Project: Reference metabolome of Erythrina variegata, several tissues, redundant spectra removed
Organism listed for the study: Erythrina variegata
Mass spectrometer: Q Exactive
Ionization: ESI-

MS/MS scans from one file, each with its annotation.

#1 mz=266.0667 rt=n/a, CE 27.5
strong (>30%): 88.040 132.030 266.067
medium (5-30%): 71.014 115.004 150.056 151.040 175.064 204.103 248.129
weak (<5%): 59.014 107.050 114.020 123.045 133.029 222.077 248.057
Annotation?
Likely formula C12H13NO6 ([M-H]-, ion C12H12NO6-). Class: Carboxylic acids and derivatives.
Chance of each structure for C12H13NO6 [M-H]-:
22% 2-[[2-(4-hydroxyphenyl)acetyl]amino]butanedioic acid, O=C(O)CC(NC(=O)Cc1ccc(O)cc1)C(=O)O (in silico)
78% something else
Peak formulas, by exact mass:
266.067 C12H12NO6- (precursor)
222.077 C11H12NO4- (CO2 lost)
175.064 C10H9NO2-•
151.040 C8H7O3-
150.056 C8H8NO2-
133.029 C8H5O2-
132.030 C4H6NO4-
115.004 C4H3O4-
114.020 C4H4NO3-
88.040 C3H6NO2-
71.014 C3H3O2-

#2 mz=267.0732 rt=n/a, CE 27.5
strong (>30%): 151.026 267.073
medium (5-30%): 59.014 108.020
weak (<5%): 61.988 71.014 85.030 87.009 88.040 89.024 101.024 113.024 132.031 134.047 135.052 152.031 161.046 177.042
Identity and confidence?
Likely formula C10H12N4O5 ([M-H]-, ion C10H11N4O5-). Class: Purine nucleosides.
Chance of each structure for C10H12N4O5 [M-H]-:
14% O=c1[nH]c(=O)c2ncn(C3CC(O)C(CO)O3)c2[nH]1
11% xanthosine, O=c1nc(O)c2c(ncn2C2CC(O)C(CO)O2)[nH]1
4% O=c1[nH]c2ncn(C3CC(O)C(CO)O3)c(=O)c2[nH]1
71% something else
Peak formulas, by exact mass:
267.073 C10H11N4O5- (precursor)
151.026 C5H3N4O2-
108.020 C4H2N3O-
59.014 C2H3O2-

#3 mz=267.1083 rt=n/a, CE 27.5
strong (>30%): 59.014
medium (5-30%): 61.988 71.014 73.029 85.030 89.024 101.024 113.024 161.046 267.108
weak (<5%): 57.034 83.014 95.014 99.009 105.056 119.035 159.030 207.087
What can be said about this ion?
Composition C10H19O8-; not identified further.
Peak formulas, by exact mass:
267.108 C10H19O8- (precursor)
161.046 C6H9O5-
113.024 C5H5O3-
105.056 C4H9O3-
101.024 C4H5O3-
89.024 C3H5O3-
85.030 C4H5O2-
73.029 C3H5O2-
71.014 C3H3O2-
59.014 C2H3O2-

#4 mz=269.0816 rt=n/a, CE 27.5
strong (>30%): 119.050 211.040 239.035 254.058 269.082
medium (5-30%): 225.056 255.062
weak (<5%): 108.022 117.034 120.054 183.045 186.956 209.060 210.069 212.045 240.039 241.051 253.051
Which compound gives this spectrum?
Composition C16H13O4-; not identified further.
Peak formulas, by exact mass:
269.082 C16H13O4- (precursor)
254.058 C15H10O4-•
253.051 C15H9O4- (CH4 lost)
225.056 C14H9O3- (C2H4O lost)
211.040 C13H7O3- (C3H6O lost)
209.060 C14H9O2- (C2H4O2 lost)
119.050 C8H7O-

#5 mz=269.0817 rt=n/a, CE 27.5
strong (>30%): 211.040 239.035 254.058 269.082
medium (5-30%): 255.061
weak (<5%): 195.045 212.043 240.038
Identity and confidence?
Composition C16H13O4-; not identified further.
Peak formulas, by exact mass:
269.082 C16H13O4- (precursor)
254.058 C15H10O4-•
211.040 C13H7O3- (C3H6O lost)

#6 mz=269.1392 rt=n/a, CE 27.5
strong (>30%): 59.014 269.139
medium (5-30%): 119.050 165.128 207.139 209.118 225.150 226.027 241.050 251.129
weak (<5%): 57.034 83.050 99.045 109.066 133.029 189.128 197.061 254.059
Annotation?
Composition C14H21O5-; not identified further.
Peak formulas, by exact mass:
269.139 C14H21O5- (precursor)
251.129 C14H19O4- (H2O lost)
225.150 C13H21O3- (CO2 lost)
209.118 C12H17O3- (C2H4O2 lost)
207.139 C13H19O2- (CH2O3 lost)
165.128 C11H17O-
119.050 C8H7O-
59.014 C2H3O2-

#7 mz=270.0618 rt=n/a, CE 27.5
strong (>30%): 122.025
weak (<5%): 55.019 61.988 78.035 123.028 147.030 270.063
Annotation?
Best ion formula, uncertain: C11H12NO7-.
Peak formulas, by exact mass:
270.063 C11H12NO7- (precursor)
122.025 C6H4NO2-
78.035 C5H4N-

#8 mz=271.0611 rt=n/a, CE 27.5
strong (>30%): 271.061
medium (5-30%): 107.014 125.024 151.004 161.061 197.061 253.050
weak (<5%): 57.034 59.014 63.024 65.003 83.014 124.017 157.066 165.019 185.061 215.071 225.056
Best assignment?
Composition C15H11O5-; not identified further.
Peak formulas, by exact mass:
271.061 C15H11O5- (precursor)
253.050 C15H9O4- (H2O lost)
225.056 C14H9O3- (CH2O2 lost)
215.071 C13H11O3- (C2O2 lost)
197.061 C13H9O2- (C2H2O3 lost)
185.061 C12H9O2- (C3H2O3 lost)
165.019 C8H5O4-
157.066 C11H9O-
125.024 C6H5O3-
124.017 C6H4O3-•
83.014 C4H3O2-
65.003 C4HO-
63.024 C5H3-
59.014 C2H3O2-
57.034 C3H5O-

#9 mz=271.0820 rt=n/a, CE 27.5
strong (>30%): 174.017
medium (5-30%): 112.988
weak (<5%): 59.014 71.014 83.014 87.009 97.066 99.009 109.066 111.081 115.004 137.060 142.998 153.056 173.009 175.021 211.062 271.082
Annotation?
Likely formula C12H16O7 ([M-H]-, ion C12H15O7-).
Peak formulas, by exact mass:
271.082 C12H15O7- (precursor)
174.017 C6H6O6-•
112.988 C4HO4-

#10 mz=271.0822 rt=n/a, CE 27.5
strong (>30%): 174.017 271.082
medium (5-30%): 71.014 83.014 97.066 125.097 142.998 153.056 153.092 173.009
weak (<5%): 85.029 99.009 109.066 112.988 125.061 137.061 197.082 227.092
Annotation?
Likely formula C12H16O7 ([M-H]-, ion C12H15O7-).
Peak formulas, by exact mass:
271.082 C12H15O7- (precursor)
227.092 C11H15O5- (CO2 lost)
197.082 C10H13O4- (C2H2O3 lost)
174.017 C6H6O6-•
173.009 C6H5O6- (C6H10O lost)
153.092 C9H13O2-
153.056 C8H9O3-
142.998 C5H3O5-
137.061 C8H9O2-
125.097 C8H13O-
125.061 C7H9O2-
112.988 C4HO4-
99.009 C4H3O3-
97.066 C6H9O-
83.014 C4H3O2-
71.014 C3H3O2-

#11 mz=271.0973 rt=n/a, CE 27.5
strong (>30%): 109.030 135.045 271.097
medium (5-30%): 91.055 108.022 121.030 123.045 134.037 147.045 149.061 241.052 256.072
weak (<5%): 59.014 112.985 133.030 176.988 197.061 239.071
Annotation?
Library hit: Vestitol; C16H16O4; [M-H]-; c1cc(OC)cc(O)c1C1COc2cc(O)ccc2C1.
Peak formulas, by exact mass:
271.097 C16H15O4- (precursor)
241.052 C14H9O4- (C2H6 lost)
197.061 C13H9O2- (C3H6O2 lost)
149.061 C9H9O2- (piece *C1COc2cc(O)ccc2C1)
147.045 C9H7O2- (piece *C1COc2cc(O)ccc2C1)
135.045 C8H7O2-
134.037 C8H6O2-•
133.030 C8H5O2-
123.045 C7H7O2- (piece *c1ccc(OC)cc1O)
121.030 C7H5O2- (piece *c1ccc(OC)cc1O)
109.030 C6H5O2-
108.022 C6H4O2-•
91.055 C7H7-

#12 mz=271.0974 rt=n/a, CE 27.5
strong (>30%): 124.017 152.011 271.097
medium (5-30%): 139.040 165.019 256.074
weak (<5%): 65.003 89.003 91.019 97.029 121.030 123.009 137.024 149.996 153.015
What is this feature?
Tentative: 2',6'-dihydroxy-4'-methoxydihydrochalcone (C16H16O4, [M-H]-), COc1cc(O)c(C(=O)CCc2ccccc2)c(O)c1, or a close isomer. Belongs to Linear 1,3-diarylpropanoids.
Peak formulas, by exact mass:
271.097 C16H15O4- (precursor)
165.019 C8H5O4-
152.011 C7H4O4-•
139.040 C7H7O3-
137.024 C7H5O3-
124.017 C6H4O3-•
121.030 C7H5O2-
97.029 C5H5O2-
65.003 C4HO-

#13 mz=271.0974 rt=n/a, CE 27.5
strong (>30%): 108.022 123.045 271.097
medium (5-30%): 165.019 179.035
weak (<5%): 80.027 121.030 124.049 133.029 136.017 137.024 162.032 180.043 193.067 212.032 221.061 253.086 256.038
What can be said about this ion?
Likely formula C16H16O4 ([M-H]-, ion C16H15O4-). Class: Linear 1,3-diarylpropanoids.
Chance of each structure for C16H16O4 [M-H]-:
11% COc1cccc(O)c1C(=O)C(O)Cc1ccccc1 (in silico)
89% something else
Peak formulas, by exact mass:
271.097 C16H15O4- (precursor)
179.035 C9H7O4- (C7H8 lost)
165.019 C8H5O4-
123.045 C7H7O2-
108.022 C6H4O2-•

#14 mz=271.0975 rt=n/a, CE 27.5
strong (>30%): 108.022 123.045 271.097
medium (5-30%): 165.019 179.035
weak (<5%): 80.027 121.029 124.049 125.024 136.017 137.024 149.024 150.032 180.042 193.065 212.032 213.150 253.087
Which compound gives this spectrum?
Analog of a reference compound (CC1=C(O)C(=O)C23CC(=O)CCC2C=CC(C)C3C1=O); mass difference -2.0157, -H2. That gives C16H16O4 ([M-H]-). The link is tentative.
Peak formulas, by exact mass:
271.097 C16H15O4- (precursor)
149.024 C8H5O3-
123.045 C7H7O2-
121.029 C7H5O2-
108.022 C6H4O2-•

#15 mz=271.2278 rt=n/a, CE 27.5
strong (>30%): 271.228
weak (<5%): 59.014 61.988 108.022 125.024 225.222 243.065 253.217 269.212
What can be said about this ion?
Composition C16H31O3-; not identified further. Class: Fatty Acyls.
Peak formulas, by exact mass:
271.228 C16H31O3- (precursor)
253.217 C16H29O2- (H2O lost)
225.222 C15H29O- (CH2O2 lost)
59.014 C2H3O2-

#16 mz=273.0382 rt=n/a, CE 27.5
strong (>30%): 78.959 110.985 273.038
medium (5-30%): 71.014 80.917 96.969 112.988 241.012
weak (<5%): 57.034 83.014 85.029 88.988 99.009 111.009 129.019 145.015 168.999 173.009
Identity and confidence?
Likely formula C7H15O9P ([M-H]-, ion C7H14O9P-).
Chance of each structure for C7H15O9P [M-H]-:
47% COP(=O)(O)OC1C(O)C(O)C(O)C(O)C1O
13% COP(=O)(O)OC1OC(CO)C(O)C(O)C1O
4% COP(=O)(O)OCC1OC(O)C(O)C(O)C1O
36% something else
Peak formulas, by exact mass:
273.038 C7H14O9P- (precursor)
241.012 C6H10O8P- (CH4O lost)
110.985 CH4O4P-
99.009 C4H3O3-
96.969 H2O4P-
78.959 O3P-
71.014 C3H3O2-
57.034 C3H5O-

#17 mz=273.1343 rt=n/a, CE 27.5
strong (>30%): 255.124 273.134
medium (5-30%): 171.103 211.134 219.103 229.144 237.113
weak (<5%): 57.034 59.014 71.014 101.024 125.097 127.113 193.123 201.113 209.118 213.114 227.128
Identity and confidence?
Composition C13H21O6-; not identified further.
Peak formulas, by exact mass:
273.134 C13H21O6- (precursor)
255.124 C13H19O5- (H2O lost)
237.113 C13H17O4- (2 H2O lost)
229.144 C12H21O4- (CO2 lost)
219.103 C13H15O3- (3 H2O lost)
213.114 C11H17O4- (C2H4O2 lost)
211.134 C12H19O3- (CH2O3 lost)
209.118 C12H17O3- (CH2O2 + H2O lost)
201.113 C10H17O4- (C3H4O2 lost)
193.123 C12H17O2- (CH4O4 lost)
171.103 C9H15O3-
127.113 C8H15O-
125.097 C8H13O-
101.024 C4H5O3-
71.014 C3H3O2-
59.014 C2H3O2-
57.034 C3H5O-

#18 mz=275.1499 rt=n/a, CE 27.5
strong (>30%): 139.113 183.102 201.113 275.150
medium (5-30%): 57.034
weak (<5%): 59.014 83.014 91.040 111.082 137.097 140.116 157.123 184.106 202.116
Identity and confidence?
Composition C13H23O6-; not identified further.
Peak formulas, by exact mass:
275.150 C13H23O6- (precursor)
201.113 C10H17O4- (C3H6O2 lost)
183.102 C10H15O3- (C3H8O3 lost)
139.113 C9H15O-
111.082 C7H11O-
57.034 C3H5O-

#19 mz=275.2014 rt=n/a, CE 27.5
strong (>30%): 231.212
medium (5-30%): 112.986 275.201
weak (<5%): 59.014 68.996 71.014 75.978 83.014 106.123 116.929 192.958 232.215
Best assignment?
Composition C18H27O2-; not identified further. Class: Fatty Acyls.
Peak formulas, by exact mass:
275.201 C18H27O2- (precursor)
231.212 C17H27- (CO2 lost)
59.014 C2H3O2-

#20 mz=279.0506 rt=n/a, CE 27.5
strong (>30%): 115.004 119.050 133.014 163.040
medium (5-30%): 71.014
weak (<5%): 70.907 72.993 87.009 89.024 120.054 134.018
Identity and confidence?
Composition C13H11O7-; not identified further. Class: Cinnamic acids and derivatives.
Peak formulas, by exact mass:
163.040 C9H7O3-
133.014 C4H5O5-
119.050 C8H7O-
115.004 C4H3O4-
71.014 C3H3O2-
